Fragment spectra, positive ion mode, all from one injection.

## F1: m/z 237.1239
1) [86.0966,60] [C5H12N+ (loss of C7H5NO3)]
2) [120.0809,680] [C8H10N+ (loss of C4H7NO3)]
3) [136.0758,27]
4) [146.0601,140] [C9H8NO+ (loss of C3H9NO2)]
5) [166.0864,999] [C9H12NO2+ (loss of C3H5NO)]
6) [191.1181,73] [C11H15N2O+ (loss of CH2O2)]
7) [237.1236,70] [C12H17N2O3+ (precursor)]
Annotation?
C12H17N2O3+; most likely C12H16N2O3 as [M+H]+. No structure assigned. Likely class: Carboxylic acids and derivatives. Eluted at 115 s.
Candidates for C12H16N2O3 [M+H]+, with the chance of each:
- 30% Ala-phe, CC(N)C(=O)NC(Cc1ccccc1)C(=O)O
- 70% other

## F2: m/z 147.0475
1) [58.9955,859] [C2H3S+ (loss of C4H8O2)]
2) [75.0068,62]
3) [86.9901,999] [C3H3OS+ (loss of C3H8O)]
4) [105.0006,622] [C3H5O2S+ (loss of C3H6)]
5) [147.0475,270] [C6H11O2S+ (precursor)]
Annotation?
C6H11O2S+; most likely C6H10O2S as [M+H]+. No structure assigned. Eluted at 94 s.
Candidates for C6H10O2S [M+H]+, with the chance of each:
- 18% 3-propan-2-ylsulfanylprop-2-enoic acid, CC(C)SC=CC(=O)O
- 6% 3-propylsulfanylprop-2-enoic acid, CCCSC=CC(=O)O
- 76% other

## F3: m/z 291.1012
1) [55.0184,63] [C3H3O+]
2) [58.0657,75] [C3H8N+]
3) [73.0110,93] [C3H5S+]
4) [84.0446,266] [C4H6NO+]
5) [99.0264,60] [C5H7S+ (loss of C6H12N2O5)]
6) [116.0529,77] [C5H10NS+ (loss of C6H9NO5)]
7) [130.0500,135] [C5H8NO3+ (loss of C6H11NO2S)]
8) [145.0319,999] [C6H9O2S+ (loss of C5H10N2O3)]
9) [162.0585,450] [C6H12NO2S+ (loss of C5H7NO3)]
10) [170.0813,34]
11) [182.0636,22]
12) [228.0692,25]
13) [274.0747,34]
14) [291.1012,63] [C11H19N2O5S+ (precursor)]
Which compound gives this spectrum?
The ion is C11H19N2O5S+. Likely class: Carboxylic acids and derivatives. Eluted at 176 s.

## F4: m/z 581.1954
1) [55.0185,41] [C3H3O+]
2) [58.0657,58] [C3H8N+]
3) [73.0110,44] [C3H5S+]
4) [84.0446,143] [C4H6NO+]
5) [99.0265,40]
6) [116.0530,66] [C5H10NS+]
7) [130.0501,123] [C5H8NO3+]
8) [145.0320,999] [C6H9O2S+]
9) [162.0586,778] [C6H12NO2S+]
10) [170.0814,57] [C8H12NO3+]
11) [182.0633,22]
12) [228.0695,32]
13) [274.0749,63] [C11H16NO5S+]
14) [291.1013,667]
Which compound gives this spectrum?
The ion is C22H37N4O10S2+. Eluted at 181 s.

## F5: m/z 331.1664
1) [70.0656,239] [C4H8N+]
2) [71.0689,54]
3) [72.0811,172] [C4H10N+]
4) [84.0810,59] [C5H10N+]
5) [86.0966,148] [C5H12N+]
6) [89.0710,38]
7) [110.0710,24]
8) [116.0708,38]
9) [120.0809,999] [C8H10N+]
10) [129.1025,130] [C6H13N2O+]
11) [141.1028,22]
12) [147.0766,40] [C5H11N2O3+ (loss of C13H12O)]
13) [149.0602,47] [C9H9O2+ (loss of C9H14N2O2)]
14) [157.0971,29]
15) [157.1339,33]
16) [166.0865,915] [C9H12NO2+ (loss of C9H11NO2)]
17) [175.1198,30]
18) [183.0768,23]
19) [186.1237,38]
20) [200.1036,44]
21) [217.1184,77] [C9H17N2O4+ (loss of C9H6)]
22) [218.1220,101]
Annotation?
The ion is C18H23N2O4+. Eluted at 98 s.

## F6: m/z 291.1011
1) [55.0184,66] [C3H3O+]
2) [58.0656,71] [C3H8N+]
3) [73.0110,98] [C3H5S+]
4) [84.0446,277] [C4H6NO+]
5) [99.0264,60] [C5H7S+ (loss of C6H12N2O5)]
6) [116.0529,75] [C5H10NS+ (loss of C6H9NO5)]
7) [130.0500,135] [C5H8NO3+ (loss of C6H11NO2S)]
8) [145.0319,999] [C6H9O2S+ (loss of C5H10N2O3)]
9) [162.0585,440] [C6H12NO2S+ (loss of C5H7NO3)]
10) [170.0813,39]
11) [182.0636,23]
12) [228.0691,26]
13) [274.0746,33]
14) [291.1011,64] [C11H19N2O5S+ (precursor)]
What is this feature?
The ion is C11H19N2O5S+. Likely class: Carboxylic acids and derivatives. Eluted at 154 s.

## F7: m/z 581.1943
1) [55.0184,46] [C3H3O+]
2) [58.0657,61] [C3H8N+]
3) [73.0110,41] [C3H5S+]
4) [84.0446,124] [C4H6NO+]
5) [99.0265,36]
6) [116.0529,69] [C5H10NS+]
7) [130.0501,120] [C5H8NO3+]
8) [145.0320,999] [C6H9O2S+]
9) [162.0586,776] [C6H12NO2S+]
10) [170.0815,57] [C8H12NO3+]
11) [228.0692,28]
12) [274.0749,56] [C11H16NO5S+]
13) [291.1014,619]
Which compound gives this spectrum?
The ion is C22H37N4O10S2+. Eluted at 159 s.

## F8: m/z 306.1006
1) [55.0184,153] [C3H3O+]
2) [69.0339,20]
3) [70.0656,110] [C4H8N+]
4) [72.0813,31]
5) [73.0110,250] [C3H5S+]
6) [84.0809,26]
7) [85.0286,24]
8) [86.0967,56] [C5H12N+]
9) [99.0264,79] [C5H7S+]
10) [127.0390,42] [C6H7O3+ (loss of C6H13NO3S)]
11) [129.1023,46]
12) [132.0114,151] [C4H6NO2S+ (loss of C8H14O4)]
13) [139.0757,39]
14) [145.0319,999] [C6H9O2S+ (loss of C6H11NO4)]
15) [147.0765,23]
16) [162.0585,146] [C6H12NO2S+ (loss of C6H8O4)]
17) [174.0586,58] [C7H12NO2S+ (loss of C5H8O4)]
18) [260.0952,20]
19) [288.0903,88] [C12H18NO5S+ (loss of H2O)]
20) [306.1011,168] [C12H20NO6S+ (precursor)]
Best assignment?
The ion is C12H20NO6S+. Eluted at 93 s.

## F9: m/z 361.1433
1) [69.0339,176] [C4H5O+]
2) [70.0655,57] [C4H8N+]
3) [84.0445,25]
4) [86.0966,21]
5) [96.0809,84] [C6H10N+]
6) [108.0810,20]
7) [112.0393,47] [C5H6NO2+]
8) [116.0166,77] [C4H6NOS+]
9) [119.0161,31]
10) [130.0500,108] [C5H8NO3+]
11) [144.0115,173] [C5H6NO2S+]
12) [154.0867,20]
13) [222.0951,32]
14) [223.1082,39]
15) [230.0483,105] [C9H12NO4S+ (loss of C6H13NO2)]
16) [240.1056,101] [C12H18NO2S+ (loss of C3H7NO4)]
17) [248.0588,26]
18) [250.0904,22]
19) [343.1327,999] [C15H23N2O5S+ (loss of H2O)]
20) [361.1432,45] [C15H25N2O6S+ (precursor)]
Identity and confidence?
C15H25N2O6S+; most likely C15H24N2O6S as [M+H]+. No structure assigned. Eluted at 346 s.

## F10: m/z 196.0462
1) [73.0110,999] [C3H5S+ (loss of C3H9NO2S)]
2) [74.0063,111] [C2H4NS+ (loss of C4H10O2S)]
3) [106.9985,630] [C3H7S2+ (loss of C3H7NO2)]
4) [113.9640,37]
5) [120.0116,517] [C3H6NO2S+ (loss of C3H8S)]
6) [130.9818,25]
7) [179.0197,106] [C6H11O2S2+ (loss of NH3)]
What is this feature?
C6H14NO2S2+; most likely C6H13NO2S2 as [M+H]+. No structure assigned. Eluted at 171 s.
Candidates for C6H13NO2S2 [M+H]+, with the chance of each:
- 46% CCCSSCC(N)C(=O)O
- 6% 2-amino-3-(propan-2-yldisulfanyl)propanoic acid, CC(C)SSCC(N)C(=O)O
- 48% other

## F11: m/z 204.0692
1) [55.0184,37]
2) [58.0657,108] [C3H8N+ (loss of C5H6O3S)]
3) [60.0449,67] [C2H6NO+ (loss of C6H8O2S)]
4) [73.0110,70] [C3H5S+ (loss of C5H9NO3)]
5) [76.0219,28]
6) [84.0446,73] [C4H6NO+ (loss of C4H8O2S)]
7) [86.0966,125] [C5H12N+ (loss of C3H2O3S)]
8) [88.0395,48] [C3H6NO2+ (loss of C5H8OS)]
9) [99.0264,176] [C5H7S+ (loss of C3H7NO3)]
10) [116.0530,225] [C5H10NS+ (loss of C3H4O3)]
11) [130.0500,216] [C5H8NO3+ (loss of C3H6S)]
12) [145.0319,891] [C6H9O2S+ (loss of C2H5NO)]
13) [158.0637,24]
14) [158.1178,106]
15) [162.0586,999] [C6H12NO2S+ (loss of C2H2O)]
16) [163.0183,31]
17) [204.0692,44] [C8H14NO3S+ (precursor)]
Which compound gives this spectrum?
The ion is C8H14NO3S+. Likely class: Carboxylic acids and derivatives. Eluted at 326 s.

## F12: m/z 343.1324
1) [69.0339,223] [C4H5O+]
2) [70.0655,104] [C4H8N+]
3) [72.0811,136] [C4H10N+]
4) [73.0845,38]
5) [84.0447,47] [C4H6NO+]
6) [86.0966,76] [C5H12N+]
7) [96.0809,166] [C6H10N+]
8) [108.0807,39] [C7H10N+]
9) [112.0395,67] [C5H6NO2+]
10) [116.0166,72] [C4H6NOS+]
11) [118.0864,123] [C5H12NO2+]
12) [119.0165,53] [C4H7O2S+]
13) [119.0902,56]
14) [130.0500,143] [C5H8NO3+]
15) [144.0116,174] [C5H6NO2S+ (loss of C10H17NO3)]
16) [198.1323,62] [C11H20NS+ (loss of C4H3NO5)]
17) [222.0951,81] [C12H16NOS+ (loss of C3H7NO4)]
18) [223.1083,84] [C11H15N2O3+ (loss of C4H8O2S)]
19) [230.0485,95] [C9H12NO4S+ (loss of C6H11NO)]
20) [240.1056,191] [C12H18NO2S+ (loss of C3H5NO3)]
21) [250.0904,50] [C13H16NO2S+ (loss of C2H7NO3)]
22) [343.1326,999] [C15H23N2O5S+ (precursor)]
Identity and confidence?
Tentative composition C15H23N2O5S+. Eluted at 340 s.

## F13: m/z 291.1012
1) [69.0339,48]
2) [70.0656,33]
3) [73.0110,416] [C3H5S+]
4) [74.0063,28] [C2H4NS+]
5) [84.0446,234] [C4H6NO+]
6) [99.0265,22] [C5H7S+ (loss of C6H12N2O5)]
7) [102.0550,25]
8) [116.0530,25] [C5H10NS+ (loss of C6H9NO5)]
9) [130.0500,131] [C5H8NO3+ (*C(=O)CCC(N)C(=O)O)]
10) [144.0117,43]
11) [145.0319,999] [C6H9O2S+ (*C(CSCC=C)C(=O)O)]
12) [162.0584,205] [C6H12NO2S+ (*NC(CSCC=C)C(=O)O)]
13) [228.0695,23] [C10H14NO3S+ (loss of CH5NO2)]
14) [230.0490,39]
15) [274.0753,30] [C11H16NO5S+ (loss of NH3)]
16) [291.1008,86] [C11H19N2O5S+ (precursor)]
What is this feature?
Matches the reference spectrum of Glutamyl-S-allylcysteine. Formula C11H18N2O5S, ion [M+H]+, structure C=CCSCC(NC(=O)CCC(N)C(=O)O)C(=O)O. A positional isomer or stereoisomer could give the same spectrum. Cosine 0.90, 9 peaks. Eluted at 114 s.

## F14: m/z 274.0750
1) [55.0184,151] [C3H3O+]
2) [73.0110,279] [C3H5S+]
3) [99.0265,105] [C5H7S+ (loss of C6H9NO5)]
4) [116.0530,58] [C5H10NS+ (loss of C6H6O5)]
5) [130.0500,289] [C5H8NO3+ (loss of C6H8O2S)]
6) [145.0320,999] [C6H9O2S+ (loss of C5H7NO3)]
7) [274.0742,237] [C11H16NO5S+ (precursor)]
Annotation?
The ion is C11H16NO5S+. Eluted at 182 s.
Candidates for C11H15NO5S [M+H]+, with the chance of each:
- 13% C=CCSCC(NC(=O)C1CCC(=O)O1)C(=O)O (in silico)
- 3% C=CCSCC(NC(=O)CCC(=O)C=O)C(=O)O (in silico)
- 84% other

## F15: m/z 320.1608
1) [70.0655,842] [C4H8N+]
2) [84.0447,24]
3) [86.0966,92] [C5H12N+]
4) [88.0394,28]
5) [113.0712,98] [C5H9N2O+]
6) [116.0708,491] [C5H10NO2+]
7) [120.0809,251] [C8H10N+]
8) [127.0867,999] [C6H11N2O+ (loss of C10H11NO3)]
9) [130.0652,60] [C9H8N+ (loss of C7H14N2O4)]
10) [143.0451,25]
11) [146.0601,37]
12) [155.0817,455] [C7H11N2O2+ (loss of C9H11NO2)]
13) [159.0924,22]
14) [161.0743,33]
15) [166.0864,34]
16) [177.1023,162] [C10H13N2O+ (loss of C6H9NO3)]
17) [188.0707,197] [C11H10NO2+ (loss of C5H12N2O2)]
18) [205.0977,62] [C11H13N2O2+ (loss of C5H9NO2)]
19) [243.0785,24]
20) [263.1394,129] [C14H19N2O3+ (loss of C2H3NO)]
21) [303.1344,38]
22) [320.1610,112] [C16H22N3O4+ (precursor)]
Annotation?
The ion is C16H22N3O4+. Likely class: Carboxylic acids and derivatives. Eluted at 235 s.

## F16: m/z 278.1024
1) [70.0655,130] [C4H8N+]
2) [84.0446,52] [C4H6NO+ (loss of C10H10O4)]
3) [84.0812,48] [C5H10N+ (loss of C9H6O5)]
4) [86.0968,141]
5) [91.0543,87] [C7H7+ (loss of C7H9NO5)]
6) [103.0543,228] [C8H7+ (loss of C6H9NO5)]
7) [105.0701,69] [C8H9+ (loss of C6H7NO5)]
8) [107.0493,113] [C7H7O+ (loss of C7H9NO4)]
9) [117.0699,62] [C9H9+ (loss of C5H7NO5)]
10) [120.0809,216] [C8H10N+ (loss of C6H6O5)]
11) [129.1025,33]
12) [131.0494,389] [C9H7O+ (loss of C5H9NO4)]
13) [143.1181,71]
14) [145.0322,50]
15) [149.0598,85] [C9H9O2+ (loss of C5H7NO3)]
16) [186.0915,126] [C12H12NO+ (loss of C2H4O4)]
17) [191.0863,40]
18) [213.9234,74]
19) [232.0972,999] [C13H14NO3+ (loss of CH2O2)]
20) [233.1331,106]
21) [272.1736,32]
22) [278.1025,742] [C14H16NO5+ (precursor)]
What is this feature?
C14H16NO5+; most likely C14H15NO5 as [M+H]+. No structure assigned. Eluted at 217 s.
Candidates, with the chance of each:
- 17% O=C(O)C1CCC(=O)N1C(Cc1ccccc1)C(=O)O as [M+H]+ (in silico)
- 7% 2-[[(1R)-1-carboxy-2-phenylethyl]amino]pentanedioic acid, O=C(O)CCC(NC(Cc1ccccc1)C(=O)O)C(=O)O as [M+H-H2O]+
- 5% O=C(O)C1CC(=O)N(C(Cc2ccccc2)C(=O)O)C1 as [M+H]+
- 4% CC(=CC(=O)O)C(=O)NC(Cc1ccccc1)C(=O)O as [M+H]+
- 67% other

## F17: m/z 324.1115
1) [55.0184,147] [C3H3O+]
2) [70.0657,37]
3) [73.0110,264] [C3H5S+]
4) [86.0602,26]
5) [99.0265,75]
6) [102.0551,36]
7) [110.0714,20]
8) [120.0658,44]
9) [120.0806,70]
10) [130.0652,29]
11) [131.0820,24]
12) [145.0320,999] [C6H9O2S+ (loss of C6H13NO5)]
13) [159.0770,21]
14) [162.0587,23]
15) [162.0761,33] [C6H12NO4+ (loss of C6H10O3S)]
16) [166.0865,36]
17) [177.1023,25]
18) [180.0869,236] [C6H14NO5+ (loss of C6H8O2S)]
19) [195.0879,45]
20) [324.1113,104] [C12H22NO7S+ (precursor)]
What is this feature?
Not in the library, but it fragments like a known compound (C=CCSCC(NCC(O)C(O)C(O)C(O)C(=O)O)C(=O)O) offset by -15.9949 = -O. Formula C12H21NO7S, [M+H]+. The link is tentative. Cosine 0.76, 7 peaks. Eluted at 119 s.

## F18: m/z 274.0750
1) [55.0184,133] [C3H3O+]
2) [70.0656,26]
3) [72.0814,23]
4) [73.0110,260] [C3H5S+]
5) [99.0264,130] [C5H7S+ (loss of C6H9NO5)]
6) [102.0555,31]
7) [116.0529,50] [C5H10NS+ (loss of C6H6O5)]
8) [129.1027,25]
9) [130.0500,249] [C5H8NO3+ (loss of C6H8O2S)]
10) [145.0319,999] [C6H9O2S+ (loss of C5H7NO3)]
11) [274.0744,201] [C11H16NO5S+ (precursor)]
What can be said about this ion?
The ion is C11H16NO5S+. Likely class: Carboxylic acids and derivatives. Eluted at 154 s.
Candidates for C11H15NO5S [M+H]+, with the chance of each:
- 13% C=CCSCC(NC(=O)C1CCC(=O)O1)C(=O)O (in silico)
- 3% C=CCSCC(NC(=O)CCC(=O)C=O)C(=O)O (in silico)
- 84% other

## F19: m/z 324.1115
1) [55.0184,119] [C3H3O+]
2) [69.0340,21]
3) [70.0655,126] [C4H8N+]
4) [73.0110,187] [C3H5S+]
5) [99.0265,66] [C5H7S+]
6) [116.0529,26]
7) [120.0809,22]
8) [127.0391,29]
9) [132.0115,176] [C4H6NO2S+ (loss of C8H16O5)]
10) [139.0754,42] [C8H11O2+ (loss of C4H11NO5S)]
11) [145.0319,999] [C6H9O2S+ (loss of C6H13NO5)]
12) [162.0586,180] [C6H12NO2S+ (loss of C6H10O5)]
13) [174.0584,54] [C7H12NO2S+ (loss of C5H10O5)]
14) [260.0951,22]
15) [288.0905,174] [C12H18NO5S+ (loss of 2 H2O)]
16) [306.1010,368] [C12H20NO6S+ (loss of H2O)]
Identity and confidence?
C12H22NO7S+; most likely C12H21NO7S as [M+H]+. No structure assigned. Eluted at 97 s.
Candidates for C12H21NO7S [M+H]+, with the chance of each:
- 26% C=CCSCC(NCC(=O)C(O)C(O)C(O)CO)C(=O)O
- 8% C=CCSCC(NCC1(O)OCC(O)C(O)C1O)C(=O)O
- 3% C=CCSCC(NCC1(O)OC(CO)C(O)C1O)C(=O)O (in silico)
- 63% other

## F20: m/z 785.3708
1) [70.0656,999] [C4H8N+]
2) [86.0968,120] [C5H12N+]
3) [97.9417,40]
4) [98.0603,105] [C5H8NO+]
5) [102.0554,106] [C4H8NO2+]
6) [126.0553,132] [C6H8NO2+]
7) [133.0610,106] [C4H9N2O3+]
8) [166.1603,48]
9) [167.1191,58]
10) [195.1136,164] [C10H15N2O2+]
11) [197.1291,62] [C10H17N2O2+]
12) [199.0723,46]
13) [199.1087,124] [C9H15N2O3+]
14) [215.1400,66] [C10H19N2O3+]
15) [227.1034,195]
16) [246.1461,57]
17) [296.1261,70] [C14H14N7O+]
18) [296.1602,71] [C14H22N3O4+]
19) [324.1564,265]
20) [340.1884,59] [C17H22N7O+]
21) [624.4257,55]
Best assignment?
C33H53N8O14+; most likely C33H52N8O14 as [M+H]+. No structure assigned. Eluted at 232 s.
Candidates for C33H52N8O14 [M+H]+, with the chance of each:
- 10% CC(C)CC(NC(=O)C(CCC(=O)O)NC(=O)C1CCCN1C(=O)C1CCCN1C(=O)C(CO)NC(=O)C(N)CCC(=O)O)C(=O)NC(CC(N)=O)C(=O)O (in silico)
- 4% CCC(C)C(NC(=O)C(CCC(=O)O)NC(=O)C1CCCN1C(=O)C1CCCN1C(=O)C(CO)NC(=O)C(N)CCC(=O)O)C(=O)NC(CC(N)=O)C(=O)O (in silico)
- 86% other

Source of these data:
Organism or sample type: Bacteroides thetaiotaomicron
MS platform: Q Exactive
Sample: treatment: Onions extract; method: C18 reverse phase, positive mode, Q Exactive; extract: C18 SPE, methanol-water (1:1); medium: PSB; time: 0 h; strain: VPI-5482
Title: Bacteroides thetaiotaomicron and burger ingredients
